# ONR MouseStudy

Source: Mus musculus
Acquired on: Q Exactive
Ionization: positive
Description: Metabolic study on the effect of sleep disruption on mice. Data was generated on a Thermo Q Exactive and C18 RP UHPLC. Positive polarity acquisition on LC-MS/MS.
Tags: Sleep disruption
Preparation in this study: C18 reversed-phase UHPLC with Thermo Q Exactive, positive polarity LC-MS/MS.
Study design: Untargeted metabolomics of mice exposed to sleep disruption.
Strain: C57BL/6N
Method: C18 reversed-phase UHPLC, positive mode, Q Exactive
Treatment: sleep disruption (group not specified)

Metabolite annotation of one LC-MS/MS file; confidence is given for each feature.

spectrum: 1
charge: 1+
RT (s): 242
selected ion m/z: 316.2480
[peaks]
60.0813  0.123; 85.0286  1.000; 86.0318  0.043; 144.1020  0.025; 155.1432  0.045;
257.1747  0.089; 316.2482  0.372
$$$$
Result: Lipid CAR 10:0 (C17H33NO4, [M+H]+), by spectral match. The spectrum gives chain length, not branching or attachment site. Compound class: acylcarnitine.
Assigned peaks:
m/z 316.2482 C17H34NO4+ (precursor)
m/z 257.1747 C14H25O4+
m/z 155.1432 C10H19O+
m/z 144.1020 C7H14NO2+
m/z 85.0286 C4H5O2+
m/z 60.0813 C3H10N+

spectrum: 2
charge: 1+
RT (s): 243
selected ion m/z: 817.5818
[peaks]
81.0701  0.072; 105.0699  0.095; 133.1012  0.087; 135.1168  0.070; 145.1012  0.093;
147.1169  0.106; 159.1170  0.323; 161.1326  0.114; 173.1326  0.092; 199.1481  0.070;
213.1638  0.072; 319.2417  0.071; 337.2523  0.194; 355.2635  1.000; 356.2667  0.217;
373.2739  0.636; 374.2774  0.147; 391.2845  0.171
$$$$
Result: Ion formula C48H81O10+; adduct and structure open. Likely class: Steroids and steroid derivatives.
Assigned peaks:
m/z 391.2845 C24H39O4+
m/z 373.2739 C24H37O3+
m/z 355.2635 C24H35O2+
m/z 337.2523 C24H33O+
m/z 319.2417 C24H31+
m/z 213.1638 C16H21+
m/z 199.1481 C15H19+
m/z 173.1326 C13H17+
m/z 161.1326 C12H17+
m/z 159.1170 C12H15+
m/z 147.1169 C11H15+
m/z 145.1012 C11H13+
m/z 135.1168 C10H15+
m/z 133.1012 C10H13+
m/z 105.0699 C8H9+
m/z 81.0701 C6H9+
Structure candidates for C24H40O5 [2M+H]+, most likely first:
Muricholic acid, CC(CCC(=O)O)C1CCC2C3C(O)C(O)C4CC(O)CCC4(C)C3CCC12C, p=0.30
something else, p=0.70

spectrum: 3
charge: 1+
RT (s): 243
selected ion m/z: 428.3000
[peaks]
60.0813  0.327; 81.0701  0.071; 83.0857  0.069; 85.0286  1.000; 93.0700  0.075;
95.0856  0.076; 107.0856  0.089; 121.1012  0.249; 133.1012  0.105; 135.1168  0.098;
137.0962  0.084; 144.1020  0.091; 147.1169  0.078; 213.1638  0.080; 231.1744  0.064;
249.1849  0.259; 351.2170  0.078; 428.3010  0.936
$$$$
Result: acylcarnitine; CAR 16:2;O2; C23H41NO6; [M+H]+.
Assigned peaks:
m/z 428.3010 C23H42NO6+ (precursor)
m/z 351.2170 C20H31O5+
m/z 249.1849 C16H25O2+
m/z 231.1744 C16H23O+
m/z 213.1638 C16H21+
m/z 147.1169 C11H15+
m/z 144.1020 C7H14NO2+
m/z 137.0962 C9H13O+
m/z 135.1168 C10H15+
m/z 133.1012 C10H13+
m/z 121.1012 C9H13+
m/z 107.0856 C8H11+
m/z 95.0856 C7H11+
m/z 93.0700 C7H9+
m/z 85.0286 C4H5O2+
m/z 83.0857 C6H11+
m/z 81.0701 C6H9+
m/z 60.0813 C3H10N+

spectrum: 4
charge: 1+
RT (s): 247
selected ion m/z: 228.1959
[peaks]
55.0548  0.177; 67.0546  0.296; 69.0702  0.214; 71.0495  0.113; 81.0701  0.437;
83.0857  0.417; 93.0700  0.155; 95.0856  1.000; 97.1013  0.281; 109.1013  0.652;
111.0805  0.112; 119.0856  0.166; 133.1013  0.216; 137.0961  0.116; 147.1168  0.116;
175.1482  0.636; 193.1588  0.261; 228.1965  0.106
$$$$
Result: Ion formula C13H26NO2+; adduct and structure open. Likely class: Fatty Acyls.
Assigned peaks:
m/z 228.1965 C13H26NO2+ (precursor)
m/z 193.1588 C13H21O+
m/z 175.1482 C13H19+
m/z 147.1168 C11H15+
m/z 133.1013 C10H13+
m/z 119.0856 C9H11+
m/z 111.0805 C7H11O+
m/z 109.1013 C8H13+
m/z 97.1013 C7H13+
m/z 95.0856 C7H11+
m/z 93.0700 C7H9+
m/z 83.0857 C6H11+
m/z 81.0701 C6H9+
m/z 71.0495 C4H7O+
m/z 69.0702 C5H9+
m/z 67.0546 C5H7+
m/z 55.0548 C4H7+

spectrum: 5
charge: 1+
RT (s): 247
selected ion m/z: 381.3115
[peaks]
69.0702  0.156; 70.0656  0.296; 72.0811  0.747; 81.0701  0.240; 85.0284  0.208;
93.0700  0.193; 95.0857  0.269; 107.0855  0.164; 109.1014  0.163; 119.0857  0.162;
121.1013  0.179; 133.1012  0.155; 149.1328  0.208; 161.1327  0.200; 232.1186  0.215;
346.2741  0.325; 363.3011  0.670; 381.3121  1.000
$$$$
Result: Ion formula C22H41N2O3+; adduct and structure open.
Assigned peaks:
m/z 381.3121 C22H41N2O3+ (precursor)
m/z 363.3011 C22H39N2O2+
m/z 346.2741 C22H36NO2+
m/z 161.1327 C12H17+
m/z 149.1328 C11H17+
m/z 133.1012 C10H13+
m/z 121.1013 C9H13+
m/z 119.0857 C9H11+
m/z 109.1014 C8H13+
m/z 107.0855 C8H11+
m/z 95.0857 C7H11+
m/z 93.0700 C7H9+
m/z 85.0284 C4H5O2+
m/z 81.0701 C6H9+
m/z 72.0811 C4H10N+
m/z 70.0656 C4H8N+
m/z 69.0702 C5H9+

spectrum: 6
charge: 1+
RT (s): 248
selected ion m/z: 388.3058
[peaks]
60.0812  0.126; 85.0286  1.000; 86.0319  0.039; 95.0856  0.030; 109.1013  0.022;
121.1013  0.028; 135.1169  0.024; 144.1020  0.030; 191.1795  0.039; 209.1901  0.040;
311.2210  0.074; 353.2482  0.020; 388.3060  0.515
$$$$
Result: CAR 14:0;O, C21H41NO5, [M+H]+; acylcarnitine by its class-specific fragments. The places of the oxygens and of any double bond are not determined.
Assigned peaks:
m/z 388.3060 C21H42NO5+ (precursor)
m/z 311.2210 C18H31O4+
m/z 209.1901 C14H25O+
m/z 85.0286 C4H5O2+
m/z 60.0812 C3H10N+

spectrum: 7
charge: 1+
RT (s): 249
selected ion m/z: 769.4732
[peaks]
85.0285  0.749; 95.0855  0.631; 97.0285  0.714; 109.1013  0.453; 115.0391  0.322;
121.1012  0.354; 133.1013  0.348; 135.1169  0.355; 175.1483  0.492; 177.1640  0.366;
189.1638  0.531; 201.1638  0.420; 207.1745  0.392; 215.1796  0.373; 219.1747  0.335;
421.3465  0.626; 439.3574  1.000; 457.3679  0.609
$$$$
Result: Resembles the [M+H]+ spectrum of Cauloside C (CC1(C)CCC2(C(=O)O)CCC3(C)C(=CCC4C5(C)CCC(OC6OCC(O)C(O)C6OC6OC(CO)C(O)C(O)C6O)C(C)(CO)C5CCC43C)C2C1, m/z 767.4576); the precursor differs by +H2. Likely C41H68O13, observed as [M+H]+. The formula is firmer than the structure.
Assigned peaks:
m/z 457.3679 C30H49O3+
m/z 439.3574 C30H47O2+
m/z 219.1747 C15H23O+
m/z 215.1796 C16H23+
m/z 207.1745 C14H23O+
m/z 201.1638 C15H21+
m/z 189.1638 C14H21+
m/z 177.1640 C13H21+
m/z 175.1483 C13H19+
m/z 135.1169 C10H15+
m/z 133.1013 C10H13+
m/z 121.1012 C9H13+
m/z 115.0391 C5H7O3+
m/z 109.1013 C8H13+
m/z 97.0285 C5H5O2+
m/z 95.0855 C7H11+
m/z 85.0285 C4H5O2+

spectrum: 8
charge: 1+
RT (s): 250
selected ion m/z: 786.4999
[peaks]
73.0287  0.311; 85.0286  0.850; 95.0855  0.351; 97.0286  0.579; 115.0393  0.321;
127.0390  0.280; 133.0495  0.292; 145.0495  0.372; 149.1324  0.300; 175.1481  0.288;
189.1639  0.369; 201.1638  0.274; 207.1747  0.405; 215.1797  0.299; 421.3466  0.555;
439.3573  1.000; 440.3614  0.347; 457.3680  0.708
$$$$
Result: Ion C41H72NO13+, likely [M+NH4]+ of C41H68O13; structure open. Likely class: Prenol lipids.
Assigned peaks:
m/z 457.3680 C30H49O3+
m/z 439.3573 C30H47O2+
m/z 421.3466 C30H45O+
m/z 215.1797 C16H23+
m/z 207.1747 C14H23O+
m/z 201.1638 C15H21+
m/z 189.1639 C14H21+
m/z 175.1481 C13H19+
m/z 149.1324 C11H17+
m/z 145.0495 C6H9O4+
m/z 133.0495 C5H9O4+
m/z 127.0390 C6H7O3+
m/z 115.0393 C5H7O3+
m/z 97.0286 C5H5O2+
m/z 95.0855 C7H11+
m/z 85.0286 C4H5O2+
m/z 73.0287 C3H5O2+

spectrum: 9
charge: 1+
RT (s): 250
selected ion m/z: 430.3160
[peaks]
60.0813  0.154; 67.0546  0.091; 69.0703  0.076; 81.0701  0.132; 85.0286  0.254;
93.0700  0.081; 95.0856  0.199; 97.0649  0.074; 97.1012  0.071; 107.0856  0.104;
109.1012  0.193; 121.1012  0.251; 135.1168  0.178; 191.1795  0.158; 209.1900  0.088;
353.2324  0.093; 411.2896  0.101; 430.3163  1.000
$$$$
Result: acylcarnitine; CAR 16:1;O2; C23H43NO6; [M+H]+.
Assigned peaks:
m/z 430.3163 C23H44NO6+ (precursor)
m/z 353.2324 C20H33O5+
m/z 209.1900 C14H25O+
m/z 191.1795 C14H23+
m/z 135.1168 C10H15+
m/z 121.1012 C9H13+
m/z 109.1012 C8H13+
m/z 107.0856 C8H11+
m/z 97.1012 C7H13+
m/z 97.0649 C6H9O+
m/z 95.0856 C7H11+
m/z 93.0700 C7H9+
m/z 85.0286 C4H5O2+
m/z 81.0701 C6H9+
m/z 69.0703 C5H9+
m/z 67.0546 C5H7+
m/z 60.0813 C3H10N+

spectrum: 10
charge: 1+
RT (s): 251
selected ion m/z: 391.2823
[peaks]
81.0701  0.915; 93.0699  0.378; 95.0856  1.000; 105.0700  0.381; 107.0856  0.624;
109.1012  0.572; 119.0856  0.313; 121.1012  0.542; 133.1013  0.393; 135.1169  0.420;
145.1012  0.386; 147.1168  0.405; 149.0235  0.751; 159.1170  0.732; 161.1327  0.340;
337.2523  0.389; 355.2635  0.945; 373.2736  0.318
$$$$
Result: Ion formula probably C24H39O4+. Likely class: Steroids and steroid derivatives.
Assigned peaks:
m/z 373.2736 C24H37O3+
m/z 355.2635 C24H35O2+
m/z 337.2523 C24H33O+
m/z 161.1327 C12H17+
m/z 159.1170 C12H15+
m/z 149.0235 C8H5O3+
m/z 147.1168 C11H15+
m/z 145.1012 C11H13+
m/z 135.1169 C10H15+
m/z 133.1013 C10H13+
m/z 121.1012 C9H13+
m/z 119.0856 C9H11+
m/z 109.1012 C8H13+
m/z 107.0856 C8H11+
m/z 105.0700 C8H9+
m/z 95.0856 C7H11+
m/z 93.0699 C7H9+
m/z 81.0701 C6H9+

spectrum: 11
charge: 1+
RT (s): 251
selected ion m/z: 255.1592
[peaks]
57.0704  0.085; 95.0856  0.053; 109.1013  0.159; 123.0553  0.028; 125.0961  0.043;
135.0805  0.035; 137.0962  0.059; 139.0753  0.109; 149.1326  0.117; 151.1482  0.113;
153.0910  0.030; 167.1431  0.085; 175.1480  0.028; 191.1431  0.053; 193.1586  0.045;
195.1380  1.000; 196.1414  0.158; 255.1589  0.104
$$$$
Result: Ion C14H23O4+, likely [M+H]+ of C14H22O4; structure open.
Assigned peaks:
m/z 255.1589 C14H23O4+ (precursor)
m/z 195.1380 C12H19O2+
m/z 193.1586 C13H21O+
m/z 191.1431 C13H19O+
m/z 167.1431 C11H19O+
m/z 151.1482 C11H19+
m/z 149.1326 C11H17+
m/z 139.0753 C8H11O2+
m/z 137.0962 C9H13O+
m/z 125.0961 C8H13O+
m/z 109.1013 C8H13+
m/z 95.0856 C7H11+
m/z 57.0704 C4H9+

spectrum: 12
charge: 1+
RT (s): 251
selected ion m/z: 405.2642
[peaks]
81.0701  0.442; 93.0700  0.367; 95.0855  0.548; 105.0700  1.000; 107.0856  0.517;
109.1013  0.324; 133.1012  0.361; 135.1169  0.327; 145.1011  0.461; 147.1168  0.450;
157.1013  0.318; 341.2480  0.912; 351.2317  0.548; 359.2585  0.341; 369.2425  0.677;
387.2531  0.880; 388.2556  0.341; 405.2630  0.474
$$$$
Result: Ion formula C24H37O5+; adduct and structure open. Likely class: Steroids and steroid derivatives.
Assigned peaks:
m/z 405.2630 C24H37O5+ (precursor)
m/z 387.2531 C24H35O4+
m/z 369.2425 C24H33O3+
m/z 359.2585 C23H35O3+
m/z 351.2317 C24H31O2+
m/z 341.2480 C23H33O2+
m/z 157.1013 C12H13+
m/z 147.1168 C11H15+
m/z 145.1011 C11H13+
m/z 135.1169 C10H15+
m/z 133.1012 C10H13+
m/z 109.1013 C8H13+
m/z 107.0856 C8H11+
m/z 105.0700 C8H9+
m/z 95.0855 C7H11+
m/z 93.0700 C7H9+
m/z 81.0701 C6H9+
